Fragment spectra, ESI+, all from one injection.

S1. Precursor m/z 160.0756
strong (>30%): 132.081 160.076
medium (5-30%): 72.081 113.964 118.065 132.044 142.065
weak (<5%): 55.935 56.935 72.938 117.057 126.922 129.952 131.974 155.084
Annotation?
Ion formula C10H10NO+; adduct and structure open. RT = 1.8 min.
Fragment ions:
- 118.065 = C8H8N+ (C2H2O lost)
- 132.044 = C8H6NO+ (C2H4 lost)
- 132.081 = C9H10N+ (CO lost)
- 142.065 = C10H8N+ (H2O lost)
- 160.076 = C10H10NO+ (precursor)

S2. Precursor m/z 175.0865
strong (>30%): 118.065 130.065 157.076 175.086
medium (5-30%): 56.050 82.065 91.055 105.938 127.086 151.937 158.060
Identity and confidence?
Ion formula C10H11N2O+; adduct and structure open. Possibly formed in the source. RT = 1.1 min.
Fragment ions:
- 56.050 = C3H6N+ (C7H5NO lost)
- 82.065 = C5H8N+ (C5H3NO lost)
- 91.055 = C7H7+ (C3H4N2O lost)
- 118.065 = C8H8N+ (C2H3NO lost)
- 130.065 = C9H8N+ (CH3NO lost)
- 157.076 = C10H9N2+ (H2O lost)
- 158.060 = C10H8NO+ (NH3 lost)
- 175.086 = C10H11N2O+ (precursor)

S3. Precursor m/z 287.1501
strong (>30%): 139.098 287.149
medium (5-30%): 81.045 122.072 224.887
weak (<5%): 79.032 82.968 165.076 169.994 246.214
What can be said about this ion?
Ion C15H19N4O2+, likely [M+H]+ of C15H18N4O2; structure open. RT = 1.7 min.
Fragment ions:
- 81.045 = C4H5N2+
- 122.072 = C6H8N3+ (C9H11NO2 lost)
- 139.098 = C6H11N4+ (C9H8O2 lost)
- 287.149 = C15H19N4O2+ (precursor)
Ranked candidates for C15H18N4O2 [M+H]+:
- 0.23 Cc1ncc(CNC(=O)C(O)Cc2ccccc2)c(N)n1 (in silico)
- 0.77 other

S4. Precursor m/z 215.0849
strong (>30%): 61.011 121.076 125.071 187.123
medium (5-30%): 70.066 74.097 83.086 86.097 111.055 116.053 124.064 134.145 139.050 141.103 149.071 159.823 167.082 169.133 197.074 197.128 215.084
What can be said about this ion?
Ion C9H15N2O2S+, likely [M+H]+ of C9H14N2O2S; structure open. RT = 1.4 min.
Fragment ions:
- 61.011 = C2H5S+ (C7H10N2O2 lost)
- 70.066 = C4H8N+ (C5H7NO2S lost)
- 74.097 = C4H12N+ (C5H3NO2S lost)
- 83.086 = C6H11+ (C3H4N2O2S lost)
- 86.097 = C5H12N+ (C4H3NO2S lost)
- 111.055 = C5H7N2O+ (C4H8OS lost)
- 116.053 = C5H10NS+ (C4H5NO2 lost)
- 121.076 = C7H9N2+ (C2H6O2S lost)
- 124.064 = C6H8N2O+•
- 125.071 = C6H9N2O+ (C3H6OS lost)
- 139.050 = C6H7N2O2+ (C3H8S lost)
- 141.103 = C7H13N2O+ (C2H2OS lost)
- 149.071 = C8H9N2O+ (CH6OS lost)
- 167.082 = C8H11N2O2+ (CH4S lost)
- 197.074 = C9H13N2OS+ (H2O lost)
- 215.084 = C9H15N2O2S+ (precursor)

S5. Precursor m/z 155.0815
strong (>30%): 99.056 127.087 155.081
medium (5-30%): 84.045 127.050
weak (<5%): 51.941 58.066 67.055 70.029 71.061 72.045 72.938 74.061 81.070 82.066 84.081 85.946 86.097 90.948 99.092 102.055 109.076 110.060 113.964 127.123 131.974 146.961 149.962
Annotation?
Ion formula C7H11N2O2+; adduct and structure open. Possibly formed in the source. RT = 0.9 min.
Fragment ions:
- 71.061 = C3H7N2+ (C4H4O2 lost)
- 74.061 = C3H8NO+ (C4H3NO lost)
- 84.045 = C4H6NO+ (C3H5NO lost)
- 84.081 = C5H10N+ (C2HNO2 lost)
- 99.056 = C4H7N2O+ (C3H4O lost)
- 102.055 = C4H8NO2+ (C3H3N lost)
- 110.060 = C6H8NO+ (CH3NO lost)
- 127.050 = C5H7N2O2+ (C2H4 lost)
- 127.087 = C6H11N2O+ (CO lost)
- 155.081 = C7H11N2O2+ (precursor)

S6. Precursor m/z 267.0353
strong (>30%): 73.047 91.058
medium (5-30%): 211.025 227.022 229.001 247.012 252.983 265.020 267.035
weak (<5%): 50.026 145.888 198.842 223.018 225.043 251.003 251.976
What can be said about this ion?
No confident match or formula. RT = 0.3 min

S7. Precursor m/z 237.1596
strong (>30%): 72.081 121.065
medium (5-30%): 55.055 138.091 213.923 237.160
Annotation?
Ion C13H21N2O2+, likely [M+H]+ of C13H20N2O2; structure open. RT = 1.7 min.
Fragment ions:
- 55.055 = C4H7+ (C9H14N2O2 lost)
- 72.081 = C4H10N+ (C9H11NO2 lost)
- 121.065 = C8H9O+ (C5H12N2O lost)
- 138.091 = C8H12NO+ (C5H9NO lost)
- 237.160 = C13H21N2O2+ (precursor)
Ranked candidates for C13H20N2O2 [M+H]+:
- 0.20 2-amino-N-[2-(4-hydroxyphenyl)ethyl]-3-methylbutanamide, CC(C)C(N)C(=O)NCCc1ccc(O)cc1 (in silico)
- 0.80 other

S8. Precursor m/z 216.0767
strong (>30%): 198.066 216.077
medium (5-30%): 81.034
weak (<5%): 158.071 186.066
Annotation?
Ion C11H10N3O2+, likely [M+H]+ of C11H9N3O2; structure open. RT = 1.0 min.
Fragment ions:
- 81.034 = C5H5O+ (C6H5N3O lost)
- 186.066 = C10H8N3O+ (CH2O lost)
- 198.066 = C11H8N3O+ (H2O lost)
- 216.077 = C11H10N3O2+ (precursor)
Ranked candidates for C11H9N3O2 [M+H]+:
- 0.22 Pirquinozol, O=c1[nH]c2ccccc2c2cc(CO)nn12
- 0.78 other

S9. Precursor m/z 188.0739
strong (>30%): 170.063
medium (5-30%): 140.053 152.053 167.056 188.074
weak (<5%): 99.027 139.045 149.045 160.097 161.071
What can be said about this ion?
Ion C8H14NO2S+, likely [M+H]+ of C8H13NO2S; structure open. RT = 0.8 min.
Fragment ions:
- 99.027 = C5H7S+ (C3H7NO2 lost)
- 140.053 = C7H10NS+ (CH4O2 lost)
- 152.053 = C8H10NS+ (2 H2O lost)
- 170.063 = C8H12NOS+ (H2O lost)
- 188.074 = C8H14NO2S+ (precursor)

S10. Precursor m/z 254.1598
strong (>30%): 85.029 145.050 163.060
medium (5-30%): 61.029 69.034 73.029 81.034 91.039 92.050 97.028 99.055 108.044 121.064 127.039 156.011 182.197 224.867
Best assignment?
Ion C10H24NO6+, likely [M+NH4]+ of C10H20O6; structure open. RT = 1.8 min.
Fragment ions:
- 61.029 = C2H5O2+ (C8H19NO4 lost)
- 69.034 = C4H5O+ (C6H19NO5 lost)
- 73.029 = C3H5O2+ (C7H19NO4 lost)
- 81.034 = C5H5O+ (C5H19NO5 lost)
- 85.029 = C4H5O2+ (C6H19NO4 lost)
- 91.039 = C3H7O3+ (C7H17NO3 lost)
- 97.028 = C5H5O2+ (C5H19NO4 lost)
- 121.064 = C8H9O+ (C2H15NO5 lost)
- 127.039 = C6H7O3+ (C4H17NO3 lost)
Ranked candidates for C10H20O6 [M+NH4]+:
- 0.29 Butyl-a-glucopyranoside, CCCCOC1OC(CO)C(O)C(O)C1O
- 0.09 2-butan-2-yloxy-6-(hydroxymethyl)oxane-3,4,5-triol, CCC(C)OC1OC(CO)C(O)C(O)C1O
- 0.07 2-(hydroxymethyl)-6-(2-methylpropoxy)oxane-3,4,5-triol, CC(C)COC1OC(CO)C(O)C(O)C1O
- 0.03 n-butyl-beta-d-fructopyranoside, CCCCOC1(CO)OCC(O)C(O)C1O
- 0.52 other

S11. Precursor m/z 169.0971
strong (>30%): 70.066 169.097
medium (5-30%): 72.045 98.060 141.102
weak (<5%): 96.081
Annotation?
Ion formula C8H13N2O2+; adduct and structure open. RT = 0.5 min.
Fragment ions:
- 70.066 = C4H8N+ (C4H5NO2 lost)
- 72.045 = C3H6NO+ (C5H7NO lost)
- 98.060 = C5H8NO+ (C3H5NO lost)
- 141.102 = C7H13N2O+ (CO lost)
- 169.097 = C8H13N2O2+ (precursor)

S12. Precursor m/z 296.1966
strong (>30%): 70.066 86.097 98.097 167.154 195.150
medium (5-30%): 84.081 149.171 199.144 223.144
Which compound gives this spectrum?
Formula only (level 4): C15H25N3O3, [M+H]+. RT = 1.8 min.
Fragment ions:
- 70.066 = C4H8N+
- 84.081 = C5H10N+
- 86.097 = C5H12N+
- 98.097 = C6H12N+ (C9H14N2O3 lost)
- 167.154 = C10H19N2+ (C5H7NO3 lost)
- 195.150 = C11H19N2O+ (C4H7NO2 lost)
- 199.144 = C10H19N2O2+ (C5H7NO lost)
- 223.144 = C12H19N2O2+ (C3H7NO lost)

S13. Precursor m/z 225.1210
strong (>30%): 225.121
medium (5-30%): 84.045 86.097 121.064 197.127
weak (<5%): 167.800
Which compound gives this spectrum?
Ion formula C9H18N2NaO3+; adduct and structure open. This ion alone may not settle the call. RT = 1.8 min.
Fragment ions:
- 84.045 = C4H6NO+ (C5H12NNaO2 lost)
- 86.097 = C5H12N+ (C4H6NNaO3 lost)
- 121.064 = C8H9O+ (CH9N2NaO2 lost)
- 197.127 = C8H18N2NaO2+ (CO lost)
- 225.121 = C9H18N2NaO3+ (precursor)

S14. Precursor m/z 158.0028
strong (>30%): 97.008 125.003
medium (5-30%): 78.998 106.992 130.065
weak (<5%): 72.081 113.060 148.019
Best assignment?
Unknown. RT = 1.1 min

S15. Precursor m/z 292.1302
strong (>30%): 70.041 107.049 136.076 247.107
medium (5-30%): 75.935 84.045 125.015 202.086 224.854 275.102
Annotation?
Ion formula C14H18N3O4+; adduct and structure open. RT = 0.5 min.
Fragment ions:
- 84.045 = C4H6NO+
- 107.049 = C7H7O+ (C7H11N3O3 lost)
- 136.076 = C8H10NO+ (C6H8N2O3 lost)
- 202.086 = C12H12NO2+ (C2H6N2O2 lost)
- 247.107 = C13H15N2O3+ (CH3NO lost)
Ranked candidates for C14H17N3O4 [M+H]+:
- 0.12 NC(=O)CCC1NC(=O)C(Cc2ccc(O)cc2)NC1=O (in silico)
- 0.88 other

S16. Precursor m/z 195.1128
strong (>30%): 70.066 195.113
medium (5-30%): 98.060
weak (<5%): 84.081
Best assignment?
Ion formula C10H15N2O2+; adduct and structure open. RT = 0.8 min.
Fragment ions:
- 70.066 = C4H8N+ (C6H7NO2 lost)
- 98.060 = C5H8NO+ (C5H7NO lost)
- 195.113 = C10H15N2O2+ (precursor)

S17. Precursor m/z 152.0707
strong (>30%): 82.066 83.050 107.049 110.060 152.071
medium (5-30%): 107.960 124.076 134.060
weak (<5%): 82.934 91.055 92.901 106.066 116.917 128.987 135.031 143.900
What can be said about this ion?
Ion formula C8H10NO2+; adduct and structure open. RT = 0.6 min.
Fragment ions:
- 82.066 = C5H8N+ (C3H2O2 lost)
- 83.050 = C5H7O+ (C3H3NO lost)
- 107.049 = C7H7O+ (CH3NO lost)
- 110.060 = C6H8NO+ (C2H2O lost)
- 124.076 = C7H10NO+ (CO lost)
- 134.060 = C8H8NO+ (H2O lost)
- 152.071 = C8H10NO2+ (precursor)

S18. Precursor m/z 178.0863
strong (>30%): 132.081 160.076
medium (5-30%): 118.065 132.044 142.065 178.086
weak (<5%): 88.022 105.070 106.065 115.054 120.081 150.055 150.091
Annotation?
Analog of 2-Hydroxy-N-phenylpropanamide (CC(O)C(=O)Nc1ccccc1); mass difference +12.0000, +C. Formula C10H11NO2, [M+H]+. The scaffold is a hypothesis. RT = 1.8 min.
Fragment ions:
- 105.070 = C8H9+ (C2H3NO2 lost)
- 106.065 = C7H8N+ (C3H4O2 lost)
- 115.054 = C9H7+ (CH5NO2 lost)
- 118.065 = C8H8N+ (C2H4O2 lost)
- 120.081 = C8H10N+ (C2H2O2 lost)
- 132.044 = C8H6NO+ (C2H6O lost)
- 132.081 = C9H10N+ (CH2O2 lost)
- 160.076 = C10H10NO+ (H2O lost)
- 178.086 = C10H12NO2+ (precursor)

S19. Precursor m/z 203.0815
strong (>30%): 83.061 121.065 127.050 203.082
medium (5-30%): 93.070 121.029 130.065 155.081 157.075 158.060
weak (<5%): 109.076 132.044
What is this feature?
Ion formula C11H11N2O2+; adduct and structure open. Possibly formed in the source. RT = 1.4 min.
Fragment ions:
- 83.061 = C4H7N2+ (C7H4O2 lost)
- 93.070 = C7H9+ (C4H2N2O2 lost)
- 121.029 = C7H5O2+ (C4H6N2 lost)
- 121.065 = C8H9O+ (C3H2N2O lost)
- 127.050 = C5H7N2O2+ (C6H4 lost)
- 130.065 = C9H8N+ (C2H3NO2 lost)
- 132.044 = C8H6NO+ (C3H5NO lost)
- 157.075 = C10H9N2+ (CH2O2 lost)
- 158.060 = C10H8NO+ (CH3NO lost)
- 203.082 = C11H11N2O2+ (precursor)

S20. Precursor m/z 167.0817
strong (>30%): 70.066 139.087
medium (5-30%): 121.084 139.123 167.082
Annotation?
Ion formula C8H11N2O2+; adduct and structure open. RT = 0.6 min.
Fragment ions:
- 70.066 = C4H8N+ (C4H3NO2 lost)
- 139.087 = C7H11N2O+ (CO lost)
- 167.082 = C8H11N2O2+ (precursor)
Ranked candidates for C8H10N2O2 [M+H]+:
- 0.29 C=C1NC(=O)C2CCCN2C1=O
- 0.71 other

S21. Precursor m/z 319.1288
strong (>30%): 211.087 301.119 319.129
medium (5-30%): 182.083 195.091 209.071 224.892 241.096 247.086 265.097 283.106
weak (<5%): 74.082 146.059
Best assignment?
Ion C16H19N2O5+, likely [M+H]+ of C16H18N2O5; structure open. RT = 1.7 min.
Fragment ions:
- 182.083 = C12H10N2+•
- 195.091 = C13H11N2+ (C3H8O5 lost)
- 209.071 = C13H9N2O+ (C3H10O4 lost)
- 211.087 = C13H11N2O+ (C3H8O4 lost)
- 247.086 = C16H11N2O+ (H8O4 lost)
- 265.097 = C16H13N2O2+ (3 H2O lost)
- 301.119 = C16H17N2O4+ (H2O lost)
- 319.129 = C16H19N2O5+ (precursor)
Ranked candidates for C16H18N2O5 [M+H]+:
- 0.16 1-(1H-perimidin-2-yl)pentane-1,2,3,4,5-pentol, OCC(O)C(O)C(O)C(O)C1=Nc2cccc3cccc(c23)N1
- 0.13 1-(9H-pyrido[3,4-b]indol-1-yl)pentane-1,2,3,4,5-pentol, OCC(O)C(O)C(O)C(O)c1nccc2c1[nH]c1ccccc12 (in silico)
- 0.13 1-(1H-benzo[f]benzimidazol-2-yl)pentane-1,2,3,4,5-pentol, OCC(O)C(O)C(O)C(O)c1nc2cc3ccccc3cc2[nH]1
- 0.06 OCc1cc2c([nH]c3ccccc32)c(C(O)C(O)C(O)CO)n1
- 0.52 other

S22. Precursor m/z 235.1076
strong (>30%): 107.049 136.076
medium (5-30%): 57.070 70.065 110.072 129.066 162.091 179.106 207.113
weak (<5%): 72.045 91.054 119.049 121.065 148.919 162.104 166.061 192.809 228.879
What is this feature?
Ion formula C12H15N2O3+; adduct and structure open. Class: Carboxylic acids and derivatives. RT = 0.6 min.
Fragment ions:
- 57.070 = C4H9+ (C8H6N2O3 lost)
- 70.065 = C4H8N+ (C8H7NO3 lost)
- 107.049 = C7H7O+ (C5H8N2O2 lost)
- 119.049 = C8H7O+ (C4H8N2O2 lost)
- 129.066 = C5H9N2O2+ (C7H6O lost)
- 136.076 = C8H10NO+ (C4H5NO2 lost)
- 162.091 = C10H12NO+ (C2H3NO2 lost)
- 179.106 = C11H15O2+ (CN2O lost)
- 207.113 = C11H15N2O2+ (CO lost)

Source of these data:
Source: Bacillus subtilis
MS platform: Q Exactive HF
Preparation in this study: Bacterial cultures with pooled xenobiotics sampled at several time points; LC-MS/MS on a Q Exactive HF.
Method: Q Exactive HF
Time: time point 9
Data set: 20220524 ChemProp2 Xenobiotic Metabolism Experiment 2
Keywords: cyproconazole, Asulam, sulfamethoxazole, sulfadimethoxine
